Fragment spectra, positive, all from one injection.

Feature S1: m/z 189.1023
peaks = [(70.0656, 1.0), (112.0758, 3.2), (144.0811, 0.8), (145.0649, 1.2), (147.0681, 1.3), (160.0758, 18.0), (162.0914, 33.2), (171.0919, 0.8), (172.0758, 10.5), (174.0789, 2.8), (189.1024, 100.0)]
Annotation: Composition C11H13N2O+; not identified further. (p = 1.00). Observed at 5.3 min.
Assigned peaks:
  189.1024 precursor
  172.0758 C11H10NO+ (NH3 lost)
  162.0914 C10H12NO+ (HCN lost)
  160.0758 C10H10NO+ (CH3N lost)
  112.0758 C6H10NO+ (C5H3N lost)

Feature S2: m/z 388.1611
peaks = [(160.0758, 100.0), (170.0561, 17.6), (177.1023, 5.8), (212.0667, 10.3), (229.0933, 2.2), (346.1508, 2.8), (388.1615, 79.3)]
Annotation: C18H22N5O5+; most likely C18H21N5O5 as [M+H]+. No structure assigned. (p = 0.97). Observed at 5.3 min.
Assigned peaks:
  388.1615 precursor
  212.0667 C8H10N3O4+
  177.1023 C10H13N2O+
  170.0561 C6H8N3O3+
  160.0758 C10H10NO+

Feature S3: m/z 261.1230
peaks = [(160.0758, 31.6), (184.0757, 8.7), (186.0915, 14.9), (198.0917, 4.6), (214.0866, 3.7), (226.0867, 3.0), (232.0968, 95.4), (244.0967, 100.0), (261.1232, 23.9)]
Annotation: Level 3: related to the [M+NH4]+ ion of Piperine, O=C(C=CC=Cc1ccc2c(c1)OCO2)N1CCCCC1, with -C3H6 (-42.0470 Da). Formula C14H13NO3, [M+NH4]+. The scaffold is a hypothesis. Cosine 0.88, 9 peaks. Observed at 5.3 min.
Assigned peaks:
  261.1232 precursor
  244.0967 C14H14NO3+ (NH3 lost)
  232.0968 C13H14NO3+ (CH3N lost)
  226.0867 C14H12NO2+ (H2O + NH3 lost)
  214.0866 C13H12NO2+ (CH5NO lost)
  198.0917 C13H12NO+ (CH5NO2 lost)
  186.0915 C12H12NO+ (C2H5NO2 lost)
  184.0757 C12H10NO+ (C2H7NO2 lost)
  160.0758 C10H10NO+

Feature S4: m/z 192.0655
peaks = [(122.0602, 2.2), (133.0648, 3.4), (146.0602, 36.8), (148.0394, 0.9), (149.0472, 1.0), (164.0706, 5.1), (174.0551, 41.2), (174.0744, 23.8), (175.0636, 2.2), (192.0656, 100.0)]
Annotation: Composition C10H10NO3+; not identified further. (p = 1.00). Observed at 5.4 min.
Assigned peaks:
  192.0656 precursor
  174.0551 C10H8NO2+ (H2O lost)
  164.0706 C9H10NO2+ (CO lost)
  146.0602 C9H8NO+ (CH2O2 lost)
  133.0648 C9H9O+ (CHNO2 lost)
  122.0602 C7H8NO+ (C3H2O2 lost)

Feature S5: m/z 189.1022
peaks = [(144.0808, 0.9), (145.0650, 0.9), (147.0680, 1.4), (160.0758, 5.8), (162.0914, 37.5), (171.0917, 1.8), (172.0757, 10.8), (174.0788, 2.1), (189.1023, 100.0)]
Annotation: Composition C11H13N2O+; not identified further. (p = 1.00). Observed at 5.4 min.
Assigned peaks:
  189.1023 precursor
  172.0757 C11H10NO+ (NH3 lost)
  171.0917 C11H11N2+ (H2O lost)
  162.0914 C10H12NO+ (HCN lost)
  160.0758 C10H10NO+ (CH3N lost)

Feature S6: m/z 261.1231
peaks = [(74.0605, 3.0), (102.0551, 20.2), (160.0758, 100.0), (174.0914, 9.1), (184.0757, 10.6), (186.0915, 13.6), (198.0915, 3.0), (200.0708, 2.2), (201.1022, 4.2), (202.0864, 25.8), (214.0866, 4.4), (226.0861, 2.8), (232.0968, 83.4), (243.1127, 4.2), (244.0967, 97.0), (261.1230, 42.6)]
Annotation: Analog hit: Piperine | O=C(C=CC=Cc1ccc2c(c1)OCO2)N1CCCCC1 | [M+NH4]+ | delta -42.0470 | -C3H6. Ion C14H17N2O3+, neutral C14H13NO3. Treat the relationship as a lead only. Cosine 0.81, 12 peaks. Observed at 5.4 min.
Assigned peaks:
  261.1230 precursor
  244.0967 C14H14NO3+ (NH3 lost)
  232.0968 C13H14NO3+ (CH3N lost)
  226.0861 C14H12NO2+ (H2O + NH3 lost)
  214.0866 C13H12NO2+ (CH5NO lost)
  200.0708 C12H10NO2+ (C2H7NO lost)
  198.0915 C13H12NO+ (CH5NO2 lost)
  186.0915 C12H12NO+ (C2H5NO2 lost)
  184.0757 C12H10NO+ (C2H7NO2 lost)
  174.0914 C11H12NO+ (C3H5NO2 lost)
  160.0758 C10H10NO+

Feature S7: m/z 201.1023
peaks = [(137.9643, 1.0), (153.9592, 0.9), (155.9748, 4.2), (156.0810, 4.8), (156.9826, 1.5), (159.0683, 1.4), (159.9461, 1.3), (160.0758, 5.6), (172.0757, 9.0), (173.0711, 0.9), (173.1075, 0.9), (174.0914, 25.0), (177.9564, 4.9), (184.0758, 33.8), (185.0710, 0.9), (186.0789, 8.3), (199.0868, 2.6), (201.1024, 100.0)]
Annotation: Formula only (level 4): ion C12H13N2O+; adduct uncertain. Observed at 5.4 min.
Assigned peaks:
  201.1024 precursor
  184.0758 C12H10NO+ (NH3 lost)
  174.0914 C11H12NO+ (HCN lost)
  172.0757 C11H10NO+ (CH3N lost)
  160.0758 C10H10NO+ (C2H3N lost)
  156.0810 C11H10N+ (CH3NO lost)

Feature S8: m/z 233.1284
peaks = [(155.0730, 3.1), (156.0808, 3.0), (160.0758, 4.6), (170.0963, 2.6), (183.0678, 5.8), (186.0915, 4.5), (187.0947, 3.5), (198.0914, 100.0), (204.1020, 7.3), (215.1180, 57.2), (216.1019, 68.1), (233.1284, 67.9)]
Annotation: C13H17N2O2+; most likely C13H16N2O2 as [M+H]+. No structure assigned. (p = 0.71). Observed at 5.4 min.
Assigned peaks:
  233.1284 precursor
  216.1019 C13H14NO2+ (NH3 lost)
  215.1180 C13H15N2O+ (H2O lost)
  204.1020 C12H14NO2+ (CH3N lost)
  198.0914 C13H12NO+ (H2O + NH3 lost)
  186.0915 C12H12NO+ (CH5NO lost)
  160.0758 C10H10NO+ (C3H7NO lost)

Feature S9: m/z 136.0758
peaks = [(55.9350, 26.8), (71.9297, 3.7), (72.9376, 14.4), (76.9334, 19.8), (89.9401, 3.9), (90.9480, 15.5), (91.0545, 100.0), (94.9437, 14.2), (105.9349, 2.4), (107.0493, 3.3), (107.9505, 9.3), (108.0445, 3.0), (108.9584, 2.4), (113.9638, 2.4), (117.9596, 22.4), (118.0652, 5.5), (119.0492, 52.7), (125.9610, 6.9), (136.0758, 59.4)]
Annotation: Composition C8H10NO+; not identified further. Possibly formed in the source. (p = 1.00). Observed at 5.4 min.
Assigned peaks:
  136.0758 precursor
  119.0492 C8H7O+ (NH3 lost)
  118.0652 C8H8N+ (H2O lost)
  91.0545 C7H7+ (CH3NO lost)

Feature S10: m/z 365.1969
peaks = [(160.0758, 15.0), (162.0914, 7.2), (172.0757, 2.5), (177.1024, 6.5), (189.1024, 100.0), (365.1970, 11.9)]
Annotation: C21H25N4O2+; most likely C21H24N4O2 as [M+H]+. No structure assigned. (p = 0.96). Observed at 5.4 min.
Assigned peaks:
  365.1970 precursor
  189.1024 C11H13N2O+
  177.1024 C10H13N2O+
  162.0914 C10H12NO+
  160.0758 C10H10NO+

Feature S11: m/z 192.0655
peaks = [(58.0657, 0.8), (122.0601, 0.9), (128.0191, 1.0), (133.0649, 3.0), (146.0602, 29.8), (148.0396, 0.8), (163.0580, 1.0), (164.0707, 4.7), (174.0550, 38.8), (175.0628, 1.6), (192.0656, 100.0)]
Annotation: Composition C10H10NO3+; not identified further. (p = 1.00). Observed at 5.4 min.
Assigned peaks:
  192.0656 precursor
  174.0550 C10H8NO2+ (H2O lost)
  164.0707 C9H10NO2+ (CO lost)
  146.0602 C9H8NO+ (CH2O2 lost)
  133.0649 C9H9O+ (CHNO2 lost)

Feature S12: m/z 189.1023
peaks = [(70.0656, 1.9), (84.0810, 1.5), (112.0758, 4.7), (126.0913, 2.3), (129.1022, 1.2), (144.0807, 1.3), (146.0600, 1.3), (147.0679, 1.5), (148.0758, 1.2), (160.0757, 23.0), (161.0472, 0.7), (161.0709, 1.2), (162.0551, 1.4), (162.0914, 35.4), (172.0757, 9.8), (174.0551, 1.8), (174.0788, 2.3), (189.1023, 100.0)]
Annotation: Composition C11H13N2O+; not identified further. (p = 1.00). Observed at 5.5 min.
Assigned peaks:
  189.1023 precursor
  172.0757 C11H10NO+ (NH3 lost)
  162.0914 C10H12NO+ (HCN lost)
  160.0757 C10H10NO+ (CH3N lost)
  112.0758 C6H10NO+ (C5H3N lost)
  84.0810 C5H10N+
  70.0656 C4H8N+

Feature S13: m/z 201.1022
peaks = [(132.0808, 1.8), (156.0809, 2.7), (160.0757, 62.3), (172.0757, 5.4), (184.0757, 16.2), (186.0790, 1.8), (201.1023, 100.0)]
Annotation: Composition C12H13N2O+; not identified further. (p = 0.99). Observed at 5.5 min.
Assigned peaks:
  201.1023 precursor
  184.0757 C12H10NO+ (NH3 lost)
  172.0757 C11H10NO+ (CH3N lost)
  160.0757 C10H10NO+ (C2H3N lost)
  156.0809 C11H10N+ (CH3NO lost)

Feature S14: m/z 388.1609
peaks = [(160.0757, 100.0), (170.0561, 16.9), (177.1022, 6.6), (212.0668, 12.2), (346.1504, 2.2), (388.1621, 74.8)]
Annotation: C18H22N5O5+; most likely C18H21N5O5 as [M+H]+. No structure assigned. (p = 0.97). Observed at 5.5 min.
Assigned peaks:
  388.1621 precursor
  212.0668 C8H10N3O4+
  177.1022 C10H13N2O+
  170.0561 C6H8N3O3+
  160.0757 C10H10NO+

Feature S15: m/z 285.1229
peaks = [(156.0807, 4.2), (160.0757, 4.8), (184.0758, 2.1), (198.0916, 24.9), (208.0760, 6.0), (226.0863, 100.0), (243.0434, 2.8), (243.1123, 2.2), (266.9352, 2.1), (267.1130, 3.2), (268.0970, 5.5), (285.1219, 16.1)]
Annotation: C16H17N2O3+; most likely C16H16N2O3 as [M+H]+. No structure assigned. Likely class: Indoles and derivatives. (p = 0.84). Observed at 5.5 min.
Assigned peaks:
  285.1219 precursor
  268.0970 C16H14NO3+ (NH3 lost)
  226.0863 C14H12NO2+ (C2H5NO lost)
  208.0760 C14H10NO+ (C2H7NO2 lost)
  198.0916 C13H12NO+ (C3H5NO2 lost)
  160.0757 C10H10NO+
  156.0807 C11H10N+
Chance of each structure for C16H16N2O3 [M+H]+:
  CC1c2c([nH]c3ccccc23)C(=O)CC1C(=O)NCC=O: 0.11
  CC(=O)NCCc1c(-c2ccco2)[nH]c2ccc(O)cc12 (in silico): 0.05
  other: 0.84

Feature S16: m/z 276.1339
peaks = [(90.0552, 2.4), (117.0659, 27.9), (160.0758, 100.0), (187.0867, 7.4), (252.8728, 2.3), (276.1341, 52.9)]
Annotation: Formula only (level 4): C14H17N3O3, [M+H]+. Observed at 5.5 min.
Assigned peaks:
  276.1341 precursor
  187.0867 C11H11N2O+ (C3H7NO2 lost)
  160.0758 C10H10NO+
  117.0659 C4H9N2O2+

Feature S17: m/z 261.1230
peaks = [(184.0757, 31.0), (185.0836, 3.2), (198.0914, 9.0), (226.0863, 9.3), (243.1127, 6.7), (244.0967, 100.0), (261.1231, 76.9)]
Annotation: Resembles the [M+NH4]+ spectrum of Piperine (O=C(C=CC=Cc1ccc2c(c1)OCO2)N1CCCCC1, m/z 303.1703); the precursor differs by -C3H6. So [M+NH4]+ of C14H13NO3. The link is tentative. Observed at 5.5 min.
Assigned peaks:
  261.1231 precursor
  244.0967 C14H14NO3+ (NH3 lost)
  226.0863 C14H12NO2+ (H2O + NH3 lost)
  198.0914 C13H12NO+ (CH5NO2 lost)
  184.0757 C12H10NO+ (C2H7NO2 lost)

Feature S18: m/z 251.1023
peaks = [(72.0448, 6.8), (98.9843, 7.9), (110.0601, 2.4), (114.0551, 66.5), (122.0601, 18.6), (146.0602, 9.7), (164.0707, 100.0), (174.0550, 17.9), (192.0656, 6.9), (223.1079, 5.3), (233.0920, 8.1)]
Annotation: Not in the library, but it fragments like N-gamma-Acetyl-N-2-formyl-5-methoxykynurenamine (COc1ccc(NC=O)c(C(=O)CCNC(C)=O)c1) offset by -14.0157 = -CH2. Likely C12H14N2O4, observed as [M+H]+. Most simply one CH2 fewer (demethylated form or lower homolog), position undetermined. The formula is firmer than the structure. Observed at 5.6 min.
Assigned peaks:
  233.0920 C12H13N2O3+ (H2O lost)
  223.1079 C11H15N2O3+ (CO lost)
  192.0656 C10H10NO3+ (C2H5NO lost)
  174.0550 C10H8NO2+ (C2H7NO2 lost)
  164.0707 C9H10NO2+ (C3H5NO2 lost)
  146.0602 C9H8NO+
  122.0601 C7H8NO+
  114.0551 C5H8NO2+
  110.0601 C6H8NO+
  72.0448 C3H6NO+

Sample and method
Sample origin: Caenorhabditis elegans
Acquired on: Q Exactive HF
Preparation in this study: Lyophilized worm pellets or media extracted with methanol, dried, resuspended in methanol. Hypersil GOLD C18 UHPLC, water-acetonitrile with formic acid, Q Exactive HF, ESI positive, MS2 top10.
Genotype: wild type
Material: worm body (endo-metabolome)
Method: positive mode, MS2 top10
Strain: N2 (wild type)
Project: Serotonin biosynthesis and metabolism in C. elegans
Repository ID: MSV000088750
